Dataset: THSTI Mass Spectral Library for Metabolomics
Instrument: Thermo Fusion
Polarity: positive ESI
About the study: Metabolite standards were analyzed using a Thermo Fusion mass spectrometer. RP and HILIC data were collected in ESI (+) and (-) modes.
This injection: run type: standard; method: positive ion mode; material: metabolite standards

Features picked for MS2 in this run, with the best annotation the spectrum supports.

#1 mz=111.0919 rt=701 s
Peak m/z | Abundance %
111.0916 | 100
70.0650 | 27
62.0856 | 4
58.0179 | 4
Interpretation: The ion is C6H11N2+. Confidence 0.98.
Peaks:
- 111.0916 = C6H11N2+ (precursor)
- 70.0650 = C4H8N+ loss of C2H3N

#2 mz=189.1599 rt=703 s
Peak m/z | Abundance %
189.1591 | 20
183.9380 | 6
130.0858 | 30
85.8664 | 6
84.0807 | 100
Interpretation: The ion is C9H21N2O2+. Likely class: Carboxylic acids and derivatives. Confidence 1.00.
Peaks:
- 189.1591 = C9H21N2O2+ (precursor)
- 130.0858 = C6H12NO2+ loss of C3H9N
- 84.0807 = C5H10N+ loss of C4H11NO2

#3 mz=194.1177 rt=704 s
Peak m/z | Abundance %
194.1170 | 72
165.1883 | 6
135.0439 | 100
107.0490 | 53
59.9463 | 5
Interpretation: The ion is C11H16NO2+. Confidence 1.00.
Peaks:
- 194.1170 = C11H16NO2+ (precursor)
- 135.0439 = C8H7O2+ loss of C3H9N
- 107.0490 = C7H7O+ loss of C4H9NO

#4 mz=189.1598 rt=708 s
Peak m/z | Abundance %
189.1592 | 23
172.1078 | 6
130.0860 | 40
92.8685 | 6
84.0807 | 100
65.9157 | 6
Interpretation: The ion is C9H21N2O2+. Likely class: Carboxylic acids and derivatives. Confidence 1.00.
Peaks:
- 189.1592 = C9H21N2O2+ (precursor)
- 130.0860 = C6H12NO2+ loss of C3H9N
- 84.0807 = C5H10N+ loss of C4H11NO2

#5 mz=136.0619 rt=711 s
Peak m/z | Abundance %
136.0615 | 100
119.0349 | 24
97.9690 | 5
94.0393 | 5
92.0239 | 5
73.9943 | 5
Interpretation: The ion is C5H6N5+. Likely class: Imidazopyrimidines. Confidence 1.00.
Peaks:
- 136.0615 = C5H6N5+ (precursor)
- 119.0349 = C5H3N4+ loss of NH3
- 94.0393 = C4H4N3+ loss of CH2N2
- 92.0239 = C4H2N3+ loss of CH4N2

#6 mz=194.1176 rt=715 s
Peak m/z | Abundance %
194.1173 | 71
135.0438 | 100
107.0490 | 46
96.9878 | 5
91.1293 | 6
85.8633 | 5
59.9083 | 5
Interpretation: The ion is C11H16NO2+. Confidence 0.99.
Peaks:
- 194.1173 = C11H16NO2+ (precursor)
- 135.0438 = C8H7O2+ loss of C3H9N
- 107.0490 = C7H7O+ loss of C4H9NO

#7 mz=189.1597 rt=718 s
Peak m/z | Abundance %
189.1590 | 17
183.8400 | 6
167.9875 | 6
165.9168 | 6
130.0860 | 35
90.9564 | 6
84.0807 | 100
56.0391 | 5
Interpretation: The ion is C9H21N2O2+. Likely class: Carboxylic acids and derivatives. Confidence 1.00.
Peaks:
- 189.1590 = C9H21N2O2+ (precursor)
- 130.0860 = C6H12NO2+ loss of C3H9N
- 84.0807 = C5H10N+ loss of C4H11NO2

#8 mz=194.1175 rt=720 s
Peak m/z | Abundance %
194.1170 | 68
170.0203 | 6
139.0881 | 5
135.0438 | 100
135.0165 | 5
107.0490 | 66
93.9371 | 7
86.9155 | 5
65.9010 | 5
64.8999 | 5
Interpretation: The ion is C11H16NO2+. Confidence 0.99.
Peaks:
- 194.1170 = C11H16NO2+ (precursor)
- 135.0438 = C8H7O2+ loss of C3H9N
- 107.0490 = C7H7O+ loss of C4H9NO

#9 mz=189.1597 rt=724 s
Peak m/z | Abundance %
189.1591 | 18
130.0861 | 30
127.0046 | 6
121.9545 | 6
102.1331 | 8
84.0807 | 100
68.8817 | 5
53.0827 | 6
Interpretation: The ion is C9H21N2O2+. Likely class: Carboxylic acids and derivatives. Confidence 1.00.
Peaks:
- 189.1591 = C9H21N2O2+ (precursor)
- 130.0861 = C6H12NO2+ loss of C3H9N
- 84.0807 = C5H10N+ loss of C4H11NO2

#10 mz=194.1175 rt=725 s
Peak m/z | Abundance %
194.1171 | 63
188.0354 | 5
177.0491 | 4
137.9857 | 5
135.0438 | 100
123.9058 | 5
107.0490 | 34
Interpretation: The ion is C11H16NO2+. Confidence 0.99.
Peaks:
- 194.1171 = C11H16NO2+ (precursor)
- 135.0438 = C8H7O2+ loss of C3H9N
- 107.0490 = C7H7O+ loss of C4H9NO

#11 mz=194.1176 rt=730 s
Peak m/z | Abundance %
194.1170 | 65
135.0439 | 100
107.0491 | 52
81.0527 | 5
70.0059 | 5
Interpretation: The ion is C11H16NO2+. Confidence 1.00.
Peaks:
- 194.1170 = C11H16NO2+ (precursor)
- 135.0439 = C8H7O2+ loss of C3H9N
- 107.0491 = C7H7O+ loss of C4H9NO

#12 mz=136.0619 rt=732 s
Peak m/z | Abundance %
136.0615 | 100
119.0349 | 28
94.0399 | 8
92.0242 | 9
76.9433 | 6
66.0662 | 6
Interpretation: The ion is C5H6N5+. Likely class: Imidazopyrimidines. Confidence 1.00.
Peaks:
- 136.0615 = C5H6N5+ (precursor)
- 119.0349 = C5H3N4+ loss of NH3
- 94.0399 = C4H4N3+ loss of CH2N2
- 92.0242 = C4H2N3+ loss of CH4N2

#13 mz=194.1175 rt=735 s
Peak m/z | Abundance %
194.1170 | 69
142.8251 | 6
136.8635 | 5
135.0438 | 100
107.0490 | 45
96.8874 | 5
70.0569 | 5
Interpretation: The ion is C11H16NO2+. Confidence 0.99.
Peaks:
- 194.1170 = C11H16NO2+ (precursor)
- 135.0438 = C8H7O2+ loss of C3H9N
- 107.0490 = C7H7O+ loss of C4H9NO

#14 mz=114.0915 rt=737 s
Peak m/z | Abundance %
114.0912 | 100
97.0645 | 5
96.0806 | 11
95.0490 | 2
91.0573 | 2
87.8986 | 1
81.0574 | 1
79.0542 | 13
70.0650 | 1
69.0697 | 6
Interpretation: The ion is C6H12NO+. Confidence 1.00.
Peaks:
- 114.0912 = C6H12NO+ (precursor)
- 97.0645 = C6H9O+ loss of NH3
- 96.0806 = C6H10N+ loss of H2O
- 79.0542 = C6H7+ loss of H2O + NH3
- 70.0650 = C4H8N+ loss of C2H4O
- 69.0697 = C5H9+ loss of CH3NO

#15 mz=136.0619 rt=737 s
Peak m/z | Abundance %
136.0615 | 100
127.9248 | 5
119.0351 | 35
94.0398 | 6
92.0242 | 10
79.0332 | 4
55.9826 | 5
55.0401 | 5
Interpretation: The ion is C5H6N5+. Likely class: Imidazopyrimidines. Confidence 1.00.
Peaks:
- 136.0615 = C5H6N5+ (precursor)
- 119.0351 = C5H3N4+ loss of NH3
- 94.0398 = C4H4N3+ loss of CH2N2
- 92.0242 = C4H2N3+ loss of CH4N2

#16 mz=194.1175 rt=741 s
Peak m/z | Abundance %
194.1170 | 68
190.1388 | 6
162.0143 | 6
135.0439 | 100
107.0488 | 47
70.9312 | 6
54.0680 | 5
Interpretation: The ion is C11H16NO2+. Confidence 0.99.
Peaks:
- 194.1170 = C11H16NO2+ (precursor)
- 135.0439 = C8H7O2+ loss of C3H9N
- 107.0488 = C7H7O+ loss of C4H9NO

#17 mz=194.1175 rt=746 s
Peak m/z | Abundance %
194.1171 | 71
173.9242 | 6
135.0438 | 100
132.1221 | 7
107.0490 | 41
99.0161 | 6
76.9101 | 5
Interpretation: The ion is C11H16NO2+. Confidence 0.99.
Peaks:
- 194.1171 = C11H16NO2+ (precursor)
- 135.0438 = C8H7O2+ loss of C3H9N
- 107.0490 = C7H7O+ loss of C4H9NO

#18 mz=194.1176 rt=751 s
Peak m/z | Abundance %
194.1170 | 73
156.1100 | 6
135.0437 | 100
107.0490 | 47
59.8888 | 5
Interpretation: The ion is C11H16NO2+. Confidence 1.00.
Peaks:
- 194.1170 = C11H16NO2+ (precursor)
- 135.0437 = C8H7O2+ loss of C3H9N
- 107.0490 = C7H7O+ loss of C4H9NO

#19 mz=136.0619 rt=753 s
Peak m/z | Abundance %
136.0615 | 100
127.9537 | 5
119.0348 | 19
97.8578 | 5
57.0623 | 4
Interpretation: The ion is C5H6N5+. Confidence 1.00.
Peaks:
- 136.0615 = C5H6N5+ (precursor)
- 119.0348 = C5H3N4+ loss of NH3

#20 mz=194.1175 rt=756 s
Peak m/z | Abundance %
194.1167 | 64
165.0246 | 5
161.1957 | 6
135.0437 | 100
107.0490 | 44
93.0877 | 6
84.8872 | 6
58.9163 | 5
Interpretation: The ion is C11H16NO2+. Confidence 0.99.
Peaks:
- 194.1167 = C11H16NO2+ (precursor)
- 135.0437 = C8H7O2+ loss of C3H9N
- 107.0490 = C7H7O+ loss of C4H9NO

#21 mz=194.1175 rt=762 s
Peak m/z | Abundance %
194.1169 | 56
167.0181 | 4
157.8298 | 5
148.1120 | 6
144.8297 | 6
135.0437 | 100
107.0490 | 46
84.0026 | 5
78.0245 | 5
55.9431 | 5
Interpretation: The ion is C11H16NO2+. Confidence 1.00.
Peaks:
- 194.1169 = C11H16NO2+ (precursor)
- 148.1120 = C10H14N+ loss of CH2O2
- 135.0437 = C8H7O2+ loss of C3H9N
- 107.0490 = C7H7O+ loss of C4H9NO

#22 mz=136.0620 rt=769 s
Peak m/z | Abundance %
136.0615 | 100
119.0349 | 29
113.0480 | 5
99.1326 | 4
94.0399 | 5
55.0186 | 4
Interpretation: The ion is C5H6N5+. Likely class: Imidazopyrimidines. Confidence 1.00.
Peaks:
- 136.0615 = C5H6N5+ (precursor)
- 119.0349 = C5H3N4+ loss of NH3
- 94.0399 = C4H4N3+ loss of CH2N2

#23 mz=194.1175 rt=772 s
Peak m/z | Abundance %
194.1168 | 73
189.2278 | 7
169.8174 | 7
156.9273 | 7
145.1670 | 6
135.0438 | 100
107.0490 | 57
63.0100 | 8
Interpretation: The ion is C11H16NO2+. Confidence 0.99.
Peaks:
- 194.1168 = C11H16NO2+ (precursor)
- 135.0438 = C8H7O2+ loss of C3H9N
- 107.0490 = C7H7O+ loss of C4H9NO

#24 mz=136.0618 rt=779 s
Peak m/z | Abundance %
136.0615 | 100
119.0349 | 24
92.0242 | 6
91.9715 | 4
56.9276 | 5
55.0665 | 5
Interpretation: The ion is C5H6N5+. Likely class: Imidazopyrimidines. Confidence 1.00.
Peaks:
- 136.0615 = C5H6N5+ (precursor)
- 119.0349 = C5H3N4+ loss of NH3
- 92.0242 = C4H2N3+ loss of CH4N2

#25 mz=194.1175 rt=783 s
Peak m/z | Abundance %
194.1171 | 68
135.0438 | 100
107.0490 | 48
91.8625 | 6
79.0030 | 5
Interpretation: The ion is C11H16NO2+. Confidence 1.00.
Peaks:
- 194.1171 = C11H16NO2+ (precursor)
- 135.0438 = C8H7O2+ loss of C3H9N
- 107.0490 = C7H7O+ loss of C4H9NO

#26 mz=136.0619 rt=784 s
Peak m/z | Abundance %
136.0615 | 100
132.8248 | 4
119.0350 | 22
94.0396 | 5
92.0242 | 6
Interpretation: The ion is C5H6N5+. Confidence 1.00.
Peaks:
- 136.0615 = C5H6N5+ (precursor)
- 119.0350 = C5H3N4+ loss of NH3
- 94.0396 = C4H4N3+ loss of CH2N2
- 92.0242 = C4H2N3+ loss of CH4N2

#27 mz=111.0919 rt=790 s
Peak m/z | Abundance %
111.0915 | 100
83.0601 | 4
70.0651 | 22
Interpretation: The ion is C6H11N2+. Confidence 1.00.
Peaks:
- 111.0915 = C6H11N2+ (precursor)
- 83.0601 = C4H7N2+ loss of C2H4
- 70.0651 = C4H8N+ loss of C2H3N

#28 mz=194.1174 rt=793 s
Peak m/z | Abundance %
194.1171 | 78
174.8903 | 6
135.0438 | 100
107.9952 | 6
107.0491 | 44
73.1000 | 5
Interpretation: The ion is C11H16NO2+. Confidence 1.00.
Peaks:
- 194.1171 = C11H16NO2+ (precursor)
- 135.0438 = C8H7O2+ loss of C3H9N
- 107.0491 = C7H7O+ loss of C4H9NO

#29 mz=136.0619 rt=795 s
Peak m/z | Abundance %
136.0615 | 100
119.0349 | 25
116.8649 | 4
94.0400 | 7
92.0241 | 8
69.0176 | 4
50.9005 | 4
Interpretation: The ion is C5H6N5+. Confidence 1.00.
Peaks:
- 136.0615 = C5H6N5+ (precursor)
- 119.0349 = C5H3N4+ loss of NH3
- 94.0400 = C4H4N3+ loss of CH2N2
- 92.0241 = C4H2N3+ loss of CH4N2

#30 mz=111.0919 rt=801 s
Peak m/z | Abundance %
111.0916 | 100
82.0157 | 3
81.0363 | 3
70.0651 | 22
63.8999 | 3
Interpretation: The ion is C6H11N2+. Confidence 0.98.
Peaks:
- 111.0916 = C6H11N2+ (precursor)
- 70.0651 = C4H8N+ loss of C2H3N
